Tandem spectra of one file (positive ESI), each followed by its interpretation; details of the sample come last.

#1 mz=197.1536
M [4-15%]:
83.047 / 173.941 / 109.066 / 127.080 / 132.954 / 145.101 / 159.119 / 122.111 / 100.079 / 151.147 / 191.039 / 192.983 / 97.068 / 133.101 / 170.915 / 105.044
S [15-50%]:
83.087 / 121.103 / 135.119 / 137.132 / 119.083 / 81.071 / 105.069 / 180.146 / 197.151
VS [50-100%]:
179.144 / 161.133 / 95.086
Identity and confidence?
Ion formula C12H21O2+; adduct and structure open. Another ion of the same compound would help confirm this. tR 2.9 min.
Assigned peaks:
81.071 C6H9+ loss of C6H12O2
95.086 C7H11+ loss of C5H10O2
105.069 C8H9+ loss of C4H12O2
109.066 C7H9O+ loss of C5H12O
133.101 C10H13+ loss of C2H8O2
137.132 C10H17+ loss of C2H4O2
145.101 C11H13+ loss of CH8O2
161.133 C12H17+ loss of 2 H2O
179.144 C12H19O+ loss of H2O
197.151 C12H21O2+ (precursor)

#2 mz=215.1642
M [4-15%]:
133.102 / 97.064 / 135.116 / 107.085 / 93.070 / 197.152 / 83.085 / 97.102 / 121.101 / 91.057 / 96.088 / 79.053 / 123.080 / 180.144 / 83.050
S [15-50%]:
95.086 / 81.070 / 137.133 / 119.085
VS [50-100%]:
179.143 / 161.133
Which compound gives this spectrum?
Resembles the [M+H]+ spectrum of 3-hydroxylauric acid (CCCCCCCCCC(O)CC(=O)O, m/z 217.1798); the precursor differs by -H2. So [M+H]+ of C12H22O3. Most simply two fewer hydrogens (one more ring or double bond), position undetermined. Treat the relationship as a lead only. tR 3.0 min.
Assigned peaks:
81.070 C6H9+ loss of C6H14O3
83.050 C5H7O+ loss of C7H16O2
83.085 C6H11+ loss of C6H12O3
93.070 C7H9+ loss of C5H14O3
95.086 C7H11+ loss of C5H12O3
97.064 C6H9O+ loss of C6H14O2
97.102 C7H13+ loss of C5H10O3
107.085 C8H11+ loss of C4H12O3
119.085 C9H11+ loss of C3H12O3
121.101 C9H13+ loss of C3H10O3
133.102 C10H13+ loss of C2H10O3
137.133 C10H17+ loss of C2H6O3
161.133 C12H17+ loss of 3 H2O
179.143 C12H19O+ loss of 2 H2O

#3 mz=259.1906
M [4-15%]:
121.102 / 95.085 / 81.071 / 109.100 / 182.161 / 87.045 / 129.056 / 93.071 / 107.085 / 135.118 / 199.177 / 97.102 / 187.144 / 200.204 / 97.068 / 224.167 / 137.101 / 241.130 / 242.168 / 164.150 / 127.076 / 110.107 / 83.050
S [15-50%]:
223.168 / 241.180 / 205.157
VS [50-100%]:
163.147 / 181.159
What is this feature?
Ion formula C14H27O4+; adduct and structure open. Another ion of the same compound would help confirm this. tR 3.1 min.
Assigned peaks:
81.071 C6H9+ loss of C8H18O4
83.050 C5H7O+ loss of C9H20O3
93.071 C7H9+ loss of C7H18O4
95.085 C7H11+ loss of C7H16O4
97.102 C7H13+ loss of C7H14O4
107.085 C8H11+ loss of C6H16O4
121.102 C9H13+ loss of C5H14O4
127.076 C7H11O2+ loss of C7H16O2
135.118 C10H15+ loss of C4H12O4
163.147 C12H19+ loss of C2H8O4
181.159 C12H21O+ loss of C2H6O3
241.180 C14H25O3+ loss of H2O

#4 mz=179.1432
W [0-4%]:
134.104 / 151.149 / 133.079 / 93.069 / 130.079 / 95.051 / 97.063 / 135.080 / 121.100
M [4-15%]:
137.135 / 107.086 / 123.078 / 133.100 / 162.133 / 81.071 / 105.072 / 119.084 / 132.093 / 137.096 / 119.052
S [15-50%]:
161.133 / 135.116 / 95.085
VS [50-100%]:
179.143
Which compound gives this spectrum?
Ion formula C12H19O+; adduct and structure open. May be an in-source fragment. tR 3.0 min.
Assigned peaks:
93.069 C7H9+ loss of C5H10O
95.085 C7H11+ loss of C5H8O
107.086 C8H11+ loss of C4H8O
132.093 C10H12+•
135.080 C9H11O+ loss of C3H8
135.116 C10H15+ loss of C2H4O
137.096 C9H13O+ loss of C3H6
151.149 C11H19+ loss of CO
161.133 C12H17+ loss of H2O
179.143 C12H19O+ (precursor)

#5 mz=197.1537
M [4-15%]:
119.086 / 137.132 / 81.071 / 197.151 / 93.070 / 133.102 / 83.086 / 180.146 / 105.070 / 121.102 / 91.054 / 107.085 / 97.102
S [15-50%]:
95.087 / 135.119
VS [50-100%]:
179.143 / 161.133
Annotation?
Ion formula C12H21O2+; adduct and structure open. tR 3.0 min.
Assigned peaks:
83.086 C6H11+ loss of C6H10O2
91.054 C7H7+ loss of C5H14O2
93.070 C7H9+ loss of C5H12O2
97.102 C7H13+ loss of C5H8O2
105.070 C8H9+ loss of C4H12O2
107.085 C8H11+ loss of C4H10O2
119.086 C9H11+ loss of C3H10O2
121.102 C9H13+ loss of C3H8O2
133.102 C10H13+ loss of C2H8O2
137.132 C10H17+ loss of C2H4O2
161.133 C12H17+ loss of 2 H2O
179.143 C12H19O+ loss of H2O
197.151 C12H21O2+ (precursor)

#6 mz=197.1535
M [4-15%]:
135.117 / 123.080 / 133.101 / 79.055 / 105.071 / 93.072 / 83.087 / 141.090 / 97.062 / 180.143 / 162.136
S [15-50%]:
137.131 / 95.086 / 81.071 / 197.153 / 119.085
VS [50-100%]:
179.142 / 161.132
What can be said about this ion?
Ion formula C12H21O2+; adduct and structure open. tR 3.0 min.
Assigned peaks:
79.055 C6H7+ loss of C6H14O2
81.071 C6H9+ loss of C6H12O2
95.086 C7H11+ loss of C5H10O2
105.071 C8H9+ loss of C4H12O2
119.085 C9H11+ loss of C3H10O2
123.080 C8H11O+ loss of C4H10O
133.101 C10H13+ loss of C2H8O2
135.117 C10H15+ loss of C2H6O2
141.090 C8H13O2+ loss of C4H8
161.132 C12H17+ loss of 2 H2O
179.142 C12H19O+ loss of H2O
197.153 C12H21O2+ (precursor)

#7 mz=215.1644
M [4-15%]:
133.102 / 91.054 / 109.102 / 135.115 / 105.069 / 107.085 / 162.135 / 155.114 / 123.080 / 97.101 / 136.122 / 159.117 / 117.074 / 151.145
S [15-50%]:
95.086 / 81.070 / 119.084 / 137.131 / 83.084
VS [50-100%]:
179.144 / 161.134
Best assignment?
Ion formula C12H23O3+; adduct and structure open. Another ion of the same compound would help confirm this. tR 3.0 min.
Assigned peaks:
81.070 C6H9+ loss of C6H14O3
91.054 C7H7+ loss of C5H16O3
95.086 C7H11+ loss of C5H12O3
97.101 C7H13+ loss of C5H10O3
105.069 C8H9+ loss of C4H14O3
109.102 C8H13+ loss of C4H10O3
133.102 C10H13+ loss of C2H10O3
179.144 C12H19O+ loss of 2 H2O

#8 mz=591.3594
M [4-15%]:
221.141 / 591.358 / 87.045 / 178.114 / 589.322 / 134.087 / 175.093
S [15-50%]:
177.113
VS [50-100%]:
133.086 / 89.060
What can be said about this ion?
HO-PEG13-OH, OCCOCCOCCOCCOCCOCCOCCOCCOCCOCCOCCOCCOCCO; C26H54O14, [M+H]+. No standard was run. Class: Organooxygen compounds. tR 2.6 min.
Possible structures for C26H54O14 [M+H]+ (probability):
HO-PEG13-OH, OCCOCCOCCOCCOCCOCCOCCOCCOCCOCCOCCOCCOCCO, p=0.93
not listed, p=0.07
Assigned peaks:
87.045 C4H7O2+
89.060 C4H9O2+ (piece *CCOCCO)
133.086 C6H13O3+ (piece *CCOCCOCCO)
177.113 C8H17O4+ (piece *CCOCCOCCOCCO)
591.358 C26H55O14+ (precursor)

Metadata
Sample origin: Homo sapiens
Instrument: maXis
Study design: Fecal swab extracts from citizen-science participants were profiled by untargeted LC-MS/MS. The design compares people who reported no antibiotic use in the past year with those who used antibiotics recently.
Sample metadata: material: feces (swab extract); extract: 90% ethanol; method: RP C18 LC-MS/MS positive, maXis qTOF
Project: AMG 500 antibiotics 09222016
